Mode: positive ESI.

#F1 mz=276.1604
89.0397(2)
116.0505(16) <C8H6N+>
117.0540(2)
132.0443(11)
144.0467(5)
146.0606(25) <C9H8NO+>
147.0611(3)
162.0565(100) <C9H8NO2+>
163.0602(11)
174.0564(75) <C10H8NO2+>
175.0638(6)
276.1605(74) <precursor>
Ion C16H22NO3+, likely [M+H]+ of C16H21NO3; structure open. RT = 208 s

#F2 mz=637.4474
95.0871(3)
109.1029(3)
119.0871(2)
121.1026(6) <C9H13+>
133.1030(3)
147.1186(4)
165.1272(2)
191.1447(2)
215.1812(3)
255.2120(8) <C19H27+>
256.2143(2)
273.2218(21)
274.2263(4)
301.2172(14) <C20H29O2+>
302.2213(2)
319.2283(100) <C20H31O3+>
320.2307(18)
321.2356(3)
337.2400(4)
561.4001(6)
The ion is C40H61O6+. RT = 243 s

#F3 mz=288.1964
85.1009(1)
116.0496(1) <C8H6N+>
116.0714(1)
118.0830(1)
120.0453(1)
130.0674(3)
146.0620(1)
158.0615(3) <C10H8NO+>
159.0689(23) <C10H9NO+•>
160.0745(1)
162.0564(5) <C9H8NO2+>
163.0589(1)
172.0775(8) <C11H10NO+>
173.0839(2)
175.0640(1)
176.0720(1) <C10H10NO2+>
183.0744(1)
186.0920(9) <C12H12NO+>
187.0944(1)
188.0706(1)
200.1052(1)
210.2183(1)
214.1216(1)
228.1393(1)
242.1589(1)
270.1808(1)
286.1781(1)
288.1963(100) <precursor>
The ion is C18H26NO2+. Class: Quinolines and derivatives. RT = 261 s

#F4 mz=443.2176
100.0397(7) <C4H6NO2+>
105.0719(4)
115.0545(2)
117.0706(2)
119.0869(7) <C9H11+>
123.0808(14) <C8H11O+>
128.0643(2)
131.0494(2)
131.0863(4) <C10H11+>
133.1016(20) <C10H13+>
135.0815(22) <C9H11O+>
143.0857(4) <C11H11+>
145.0660(3)
146.0740(16) <C10H10O+•>
149.0977(11) <C10H13O+>
161.0971(100) <C11H13O+>
162.1002(13)
178.1225(2)
222.1133(78) <C12H16NO3+>
223.1141(9)
441.2059(2)
441.2523(2)
The ion is C24H31N2O6+. RT = 186 s

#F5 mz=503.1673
234.0771(14) <C12H12NO4+>
252.0879(100) <C12H14NO5+>
253.0908(13)
The ion is C24H27N2O10+. Class: Carboxylic acids and derivatives. RT = 159 s

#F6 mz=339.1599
81.0718(6)
131.0504(4) <C9H7O+>
147.0454(12) <C9H7O2+>
159.0448(4) <C10H7O2+>
175.0394(3) <C10H7O3+>
203.0351(100) <C11H7O4+>
204.0405(11)
[M+H]+, C21H22O4, CC(C)=CCCC(C)=CCOc1c2ccoc2cc2oc(=O)ccc12, Bergamottin [level 2]. Belongs to Prenol lipids. RT = 343 s

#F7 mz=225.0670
125.0400(1)
152.0516(5)
170.0607(3) <C11H8NO+>
171.0582(2)
179.0620(69) <C12H7N2+>
180.0657(4)
181.0778(2)
197.0721(4) <C12H9N2O+>
206.0548(2)
207.0560(68) <C13H7N2O+>
208.0581(7)
225.0672(100) <precursor>
Neutral formula C13H8N2O2 ([M+H]+); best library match phenazine-1-carboxylic acid, SMILES O=C(O)c1cccc2nc3ccccc3nc12. Compound class: Organoheterocyclic compounds > Diazanaphthalenes. RT = 184 s

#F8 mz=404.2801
107.0842(17)
109.1046(17)
115.0530(18)
121.0997(19)
129.0686(17)
131.0864(39) <C10H11+>
133.1017(22) <C10H13+>
145.1010(27)
147.1173(25) <C11H15+>
157.1051(18)
173.1345(16) <C13H17+>
187.1606(21)
188.1138(22)
199.1501(17) <C15H19+>
211.1405(17)
231.2075(16)
269.1790(18) <C18H23NO+•>
322.2556(59) <C23H32N+>
323.2549(18)
332.2414(23)
340.2633(46)
342.2802(31) <C23H36NO+>
350.2478(59) <C21H34O4+•>
368.2608(100) <C24H34NO2+>
369.2646(20)
386.2658(59)
387.2713(31)
404.2791(42) <precursor>
The ion is C24H38NO4+. Class: Steroids and steroid derivatives. RT = 220 s

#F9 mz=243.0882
116.0498(2)
118.0659(2) <C8H8N+>
128.0491(1)
130.0667(3) <C9H8N+>
133.0826(1)
143.0611(1)
145.0763(6) <C9H9N2+>
146.0824(2)
157.0622(2)
158.0743(1)
170.0735(7)
171.0690(1)
172.0878(35) <C10H10N3+>
173.0898(3)
174.1047(1)
190.0962(1)
197.0827(1) <C11H9N4+>
198.0673(20) <C11H8N3O+>
199.0694(2)
199.0979(1)
200.0814(4)
202.0969(1)
216.0775(27) <C11H10N3O2+>
217.0815(2)
243.0879(100) <precursor>
lumichrome, C12H10N4O2, [M+H]+, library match (level 2). SMILES Cc1cc2nc3nc(O)nc(O)c3nc2cc1C. Class: Organoheterocyclic compounds > Pteridines and derivatives. RT = 161 s

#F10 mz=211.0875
149.1332(1)
168.0694(15) <C11H8N2+•>
169.0721(3)
181.0483(1)
181.0770(1) <C12H9N2+>
182.0841(2)
183.0933(5) <C12H11N2+>
184.0674(1)
184.0977(1)
196.0636(5) <C12H8N2O+•>
197.0682(1)
201.9454(1)
211.0869(100) <precursor>
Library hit: Pyocyanin; C13H10N2O; [M+H]+; c1ccc(=O)c2nc3ccccc3n(C)c1-2. Class: Organoheterocyclic compounds / Diazanaphthalenes. RT = 96 s

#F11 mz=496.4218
83.0854(9) <C6H11+>
85.1023(15) <C6H13+>
89.0608(82)
90.0633(6)
99.1173(6) <C7H15+>
107.0715(14) <C4H11O3+>
109.1039(9)
113.1341(8) <C8H17+>
117.0923(5) <C6H13O2+>
127.1479(5)
133.0864(82)
151.0969(6) <C6H15O4+>
164.1111(4)
177.1142(50)
195.1244(6) <C8H19O5+>
197.2247(14)
221.1375(9)
239.1490(7)
241.2526(10)
283.1742(51)
283.2657(9)
285.2781(13)
329.3070(13)
391.3457(5) <C22H47O5+>
435.3766(7)
479.3961(100) <C26H55O7+>
480.3941(21) <C25H54NO7+>
493.3105(5)
The ion is C26H58NO7+. Class: Organooxygen compounds. RT = 359 s

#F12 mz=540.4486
85.1019(21) <C6H13+>
87.0436(7)
89.0612(100)
99.1173(6) <C7H15+>
107.0721(5)
113.1339(5) <C8H17+>
117.0921(4) <C6H13O2+>
127.1466(10)
133.0875(79)
149.1324(5)
177.1123(32)
197.2308(7)
221.1395(9)
239.1463(6)
241.2580(4)
283.1720(11)
285.2797(17) <C18H37O2+>
309.1878(8)
327.2003(30)
329.3008(12)
391.3463(7)
435.3696(5) <C24H51O6+>
479.3917(6)
523.4219(73)
524.4161(14)
525.4333(4)
537.3503(6)
540.4408(14)
The ion is C28H62NO8+. Another ion of the same compound would help confirm this. RT = 357 s

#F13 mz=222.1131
100.0402(5) <C4H6NO2+>
105.0710(5) <C8H9+>
119.0864(3) <C9H11+>
123.0809(12) <C8H11O+>
131.0511(2)
131.0873(3) <C10H11+>
133.0758(3)
133.1020(18) <C10H13+>
135.0809(24) <C9H11O+>
143.0854(3)
146.0734(10)
149.0972(8) <C10H13O+>
161.0968(100) <C11H13O+>
162.0996(7)
179.0613(3)
204.1039(2)
222.1128(15) <precursor>
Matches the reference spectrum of Metaxalone. Formula C12H15NO3, ion [M+H]+, structure Cc1cc(C)cc(OCC2CNC(=O)O2)c1. Belongs to Benzenoids / Phenol ethers. RT = 186 s

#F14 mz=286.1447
84.0813(4)
112.0790(3)
115.0556(29) <C9H7+>
135.0450(34) <C8H7O2+>
135.1174(2)
136.0461(5)
142.9931(3)
143.0511(16) <C10H7O+>
148.1652(3)
151.1010(3)
159.0395(2)
171.0461(18) <C11H7O2+>
173.0630(7)
174.0663(4)
192.0792(2)
201.0563(100) <C12H9O3+>
202.0575(10)
224.1074(2)
267.1778(2)
270.2446(2)
286.1449(68) <precursor>
The ion is C17H20NO3+. Class: Benzodioxoles. RT = 229 s

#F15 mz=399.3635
81.0709(4) <C6H9+>
82.0436(1)
95.0535(1)
95.0868(2) <C7H11+>
97.0658(23) <C6H9O+>
98.0681(2)
109.0651(21) <C7H9O+>
110.0684(3)
119.0837(1)
121.0664(2) <C8H9O+>
121.0976(1)
123.0812(7) <C8H11O+>
131.0898(1)
133.1018(1) <C10H13+>
135.1166(2)
145.1016(2) <C11H13+>
149.1361(2)
178.1337(1)
191.1443(2) <C13H19O+>
207.2182(2)
215.1809(1) <C16H23+>
241.1887(1)
327.3064(1) <C24H39+>
381.3535(3) <C28H45+>
382.3528(2)
397.3397(2)
397.3848(2)
399.3636(100) <precursor>
The ion is C28H47O+. Class: Steroids and steroid derivatives. RT = 543 s

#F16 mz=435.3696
81.0701(3)
85.1016(25) <C6H13+>
89.0613(100)
90.0649(4)
97.1009(3)
98.9877(7)
99.1168(7) <C7H15+>
107.0715(4) <C4H11O3+>
113.1340(8) <C8H17+>
117.0921(6) <C6H13O2+>
127.1493(4)
133.0867(69)
134.0883(3)
144.0778(3)
151.1008(3)
165.0942(3)
177.1126(15)
177.1763(3)
195.1214(7)
197.2276(5) <C14H29+>
239.1489(29)
240.1574(3)
241.1518(4)
283.2636(9)
285.2815(4) <C18H37O2+>
377.2733(3)
391.3457(4) <C22H47O5+>
435.3698(11) <precursor>
Ion C24H51O6+, likely [M+H]+ of C24H50O6; structure open. Class: Organooxygen compounds. RT = 361 s.
Candidates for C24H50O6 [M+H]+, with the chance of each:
  CCCCCCCCCCCCCCOCCOCCOCCOCCOCCO (0.47)
  none of these (0.53)

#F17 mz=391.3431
85.1017(20) <C6H13+>
87.0440(3)
88.0712(2)
89.0609(100)
90.0679(4)
97.1025(5) <C7H13+>
99.1190(4)
107.0717(14) <C4H11O3+>
111.1165(7)
113.1352(7)
127.1495(5) <C9H19+>
133.0871(65)
151.0742(5)
151.0994(10)
152.1034(3)
166.0896(3)
177.1119(21)
178.1228(3)
195.1243(57) <C8H19O5+>
196.1285(3)
197.1292(3)
197.2314(7)
283.2632(3)
298.3170(3)
342.3465(3)
347.3157(3)
389.2422(3)
391.3467(14) <precursor>
Ion C22H47O5+, likely [M+H]+ of C22H46O5; structure open. Class: Organooxygen compounds. RT = 365 s.
Candidates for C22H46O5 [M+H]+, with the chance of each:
  2-[2-[2-(2-tetradecoxyethoxy)ethoxy]ethoxy]ethanol, CCCCCCCCCCCCCCOCCOCCOCCOCCO (0.48)
  none of these (0.52)

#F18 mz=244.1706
81.0712(1) <C6H9+>
123.1173(2) <C9H15+>
130.0670(2) <C9H8N+>
158.0616(1) <C10H8NO+>
159.0689(21) <C10H9NO+•>
160.0729(2)
172.0770(9) <C11H10NO+>
173.0822(2)
244.1705(100) <precursor>
C16H21NO, seen as [M+H]+; assigned to HHQ, CCCCCCCc1cc(=O)c2ccccc2[nH]1. Class: Quinolines and derivatives. RT = 219 s.
Candidates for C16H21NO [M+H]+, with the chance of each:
  HHQ, CCCCCCCc1cc(=O)c2ccccc2[nH]1 (0.99)
  none of these (0.01)

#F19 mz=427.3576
81.0710(8) <C6H9+>
83.0884(3)
95.0863(5) <C7H11+>
109.1028(5) <C8H13+>
111.1183(3)
121.0662(6) <C8H9O+>
121.1001(4)
125.1314(2)
137.0969(6) <C9H13O+>
137.1340(6) <C10H17+>
149.0984(5)
159.0830(3)
163.1111(6)
164.0848(3)
165.0923(100) <C10H13O2+>
166.0963(8)
177.0925(6) <C11H13O2+>
189.1317(3)
191.1108(6)
203.1055(3)
203.1458(5)
205.1235(6) <C13H17O2+>
219.1374(5)
231.1396(5) <C15H19O2+>
289.2210(3)
358.2859(3)
425.3822(11)
427.3584(25) <precursor>
The ion is C29H47O2+. Class: Prenol lipids. RT = 525 s.
Candidates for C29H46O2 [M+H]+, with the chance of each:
  CC(C)=CCCC(C)=CCCC(C)CCCC1(C)CCc2c(C)c(O)c(C)c(C)c2O1 (0.28)
  none of these (0.72)

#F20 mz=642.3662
89.0606(5)
119.0872(3) <C9H11+>
123.1190(3)
129.0705(3)
131.0890(3)
133.0867(3)
145.1045(3)
147.1190(3)
159.1198(4)
161.1354(4)
171.1175(4) <C13H15+>
185.1341(4) <C14H17+>
199.1494(3) <C15H19+>
211.1479(4)
213.1640(5)
227.1447(4) <C16H19O+>
227.1795(4)
234.0778(6) <C12H12NO4+>
239.1786(4)
245.1537(6)
252.0883(93) <C12H14NO5+>
253.0926(11)
254.2047(6)
273.1883(3)
337.2526(4)
355.2642(100) <C24H35O2+>
356.2679(24)
373.2771(6)
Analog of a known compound (CC(=O)OCC(NC1CCC2(C)C(C1)CC(O)C1C2CC(O)C2(C)C(C(C)CCC(=O)O)CCC12)C(=O)O); mass difference +104.0262, +C7H4O. Formula C36H51NO9, [M+H]+. The link is tentative. RT = 267 s

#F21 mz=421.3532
81.0714(2)
83.0883(3)
85.1019(7) <C6H13+>
89.0609(100)
90.0647(4)
97.1030(8)
99.1177(11) <C7H15+>
107.0704(7) <C4H11O3+>
111.0787(2)
111.1173(3)
133.0874(46)
134.0898(6)
135.1004(3)
141.1638(5) <C10H21+>
149.0266(3)
151.1001(5)
177.1079(7)
183.2100(7)
195.1239(9) <C8H19O5+>
227.2028(2)
227.2406(2)
239.1497(23) <C10H23O6+>
240.1583(4)
271.2632(7)
315.2875(3)
377.3285(3)
419.2741(3)
421.3532(12) <precursor>
Ion C23H49O6+, likely [M+H]+ of C23H48O6; structure open. Class: Organooxygen compounds. RT = 338 s.
Candidates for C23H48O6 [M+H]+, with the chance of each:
  2-[2-[2-[2-(2-tridecoxyethoxy)ethoxy]ethoxy]ethoxy]ethanol, CCCCCCCCCCCCCOCCOCCOCCOCCOCCO (0.46)
  CC(C)CC(C)CC(C)CC(C)COCCOCCOCCOCCOCCO (0.04)
  CC(C)CC(C)CCCC(C)CCOCCOCCOCCOCCOCCO (0.03)
  none of these (0.47)

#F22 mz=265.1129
98.9762(5)
111.0242(5)
122.0730(100) <C6H8N3+>
123.0821(7) <C8H11O+>
123.1148(6)
136.9507(8)
138.0357(5)
139.0952(6)
144.0495(37) <C6H10NOS+>
148.0864(6)
152.0262(9)
154.0589(5)
161.1337(8)
163.0471(7)
164.0476(8)
200.1275(6)
204.0834(5)
214.9362(7)
222.9240(7)
223.0757(8)
225.0753(6)
230.9174(5)
231.1373(9)
232.0736(5)
246.1046(5)
248.2444(6)
263.0963(21)
263.2091(5)
The ion is C12H17N4OS+. Class: Diazines. RT = 41 s

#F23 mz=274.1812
130.0672(6)
144.0445(1) <C9H6NO+>
145.0513(1)
158.0606(8) <C10H8NO+>
159.0685(36) <C10H9NO+•>
160.0734(4)
162.0562(9) <C9H8NO2+>
163.0580(1)
168.0805(1)
172.0768(11) <C11H10NO+>
173.0845(2)
175.0642(2)
176.0715(2) <C10H10NO2+>
183.0660(1)
184.0722(2)
184.2069(1)
186.0921(16) <C12H12NO+>
187.0973(3)
188.0695(1)
199.0993(1)
200.1090(4) <C13H14NO+>
212.2001(1)
228.1392(3) <C15H18NO+>
242.1573(2)
246.2496(1)
256.1706(1) <C17H22NO+>
272.1607(2)
274.1806(100) <precursor>
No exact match. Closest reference: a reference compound, CCCCCC=CCc1c(C)c(O)c2ccccc2[n+]1[O-] ([M+H]+ 286.1802), shifted by -12.0000 (-C). Likely C17H23NO2, observed as [M+H]+. The link is tentative. RT = 233 s

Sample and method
Source: Homo sapiens
Instrument: maXis
Sample metadata: material: feces (swab extract); method: RP C18 LC-MS/MS positive, maXis qTOF; extract: 90% ethanol
Study: AMG 500 antibiotics 09222016
